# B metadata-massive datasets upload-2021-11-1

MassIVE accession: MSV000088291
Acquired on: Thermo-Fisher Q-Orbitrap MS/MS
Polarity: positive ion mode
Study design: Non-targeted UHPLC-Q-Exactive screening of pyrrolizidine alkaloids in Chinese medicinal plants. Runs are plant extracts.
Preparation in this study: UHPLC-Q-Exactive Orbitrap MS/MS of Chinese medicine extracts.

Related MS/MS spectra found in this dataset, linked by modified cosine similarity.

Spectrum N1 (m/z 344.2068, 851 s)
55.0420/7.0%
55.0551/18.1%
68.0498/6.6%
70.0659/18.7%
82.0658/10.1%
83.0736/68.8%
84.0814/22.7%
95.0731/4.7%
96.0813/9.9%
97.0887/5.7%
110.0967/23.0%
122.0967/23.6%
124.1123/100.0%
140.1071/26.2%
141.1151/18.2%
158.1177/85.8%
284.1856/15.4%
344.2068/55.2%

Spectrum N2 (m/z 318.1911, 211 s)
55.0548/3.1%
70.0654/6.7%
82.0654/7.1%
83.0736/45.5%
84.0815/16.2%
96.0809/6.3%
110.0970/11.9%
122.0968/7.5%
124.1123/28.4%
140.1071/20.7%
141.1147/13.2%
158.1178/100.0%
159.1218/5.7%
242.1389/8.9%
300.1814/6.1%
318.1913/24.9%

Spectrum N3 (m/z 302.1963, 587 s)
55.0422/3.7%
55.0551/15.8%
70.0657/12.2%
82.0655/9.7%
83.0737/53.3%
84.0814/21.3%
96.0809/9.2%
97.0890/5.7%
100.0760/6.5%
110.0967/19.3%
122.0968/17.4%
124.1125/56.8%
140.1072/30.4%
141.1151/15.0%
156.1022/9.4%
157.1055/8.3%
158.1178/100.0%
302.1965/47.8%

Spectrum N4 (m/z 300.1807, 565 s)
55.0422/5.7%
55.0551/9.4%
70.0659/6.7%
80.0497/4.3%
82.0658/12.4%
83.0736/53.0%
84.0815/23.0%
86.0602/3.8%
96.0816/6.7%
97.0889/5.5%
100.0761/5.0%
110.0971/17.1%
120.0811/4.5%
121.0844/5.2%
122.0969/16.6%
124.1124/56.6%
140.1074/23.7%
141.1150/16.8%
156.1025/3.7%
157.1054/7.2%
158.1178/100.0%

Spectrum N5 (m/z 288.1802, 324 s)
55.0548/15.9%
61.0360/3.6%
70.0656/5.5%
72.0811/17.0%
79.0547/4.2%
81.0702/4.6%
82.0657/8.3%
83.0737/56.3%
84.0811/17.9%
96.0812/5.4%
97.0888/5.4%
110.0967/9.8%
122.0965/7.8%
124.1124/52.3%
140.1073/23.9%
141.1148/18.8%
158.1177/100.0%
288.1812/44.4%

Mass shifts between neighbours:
N3 = N4 +H2 (2.0156)
N1 = N3 +C2H2O (42.0105)
N2 = N3 +O (15.9948)
N3 = N5 +CH2 (14.0161)

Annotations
N3: Main product ions: 158.1178 C8H16NO2+, 140.1072 C8H14NO+, 124.1125 C8H14N+, 84.0814 C5H10N+. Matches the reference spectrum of Trachelanthine. Formula C15H27NO5, ion [M+H]+, structure O=C(OCC1CC[N+]2([O-])CCCC12)C(O)(C(C)C)C(C)O.
N4: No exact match. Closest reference: (4-oxido-2,3,5,6,7,8-hexahydro-1H-pyrrolizin-4-ium-1-yl)methyl 2,3-dihydroxy-3-methylpentanoate, CCC(C)(O)C(O)C(=O)OCC1CC[N+]2([O-])CCCC12 ([M+H]+ 288.1805), shifted by +12.0000 (+C). So [M+H]+ of C15H25NO5. The scaffold is a hypothesis.
N1: Main product ions: 158.1177 C8H16NO2+, 140.1071 C8H14NO+, 124.1123 C8H14N+, 122.0967 C8H12N+, 110.0967 C7H12N+, 84.0814 C5H10N+. C17H30NO6+; most likely C17H29NO6 as [M+H]+. No structure assigned. Class: Pyrrolizidines.
N2: C15H28NO6+; most likely C15H27NO6 as [M+H]+. No structure assigned. Class: Pyrrolizidines.
N5: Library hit: (4-oxido-2,3,5,6,7,8-hexahydro-1H-pyrrolizin-4-ium-1-yl)methyl 2,3-dihydroxy-3-methylpentanoate; C14H25NO5; [M+H]+; C(C)(O)(CC)C(O)C(=O)OCC1CC[N+]2([O-])CCCC12. Belongs to Organoheterocyclic compounds > Pyrrolizidines.
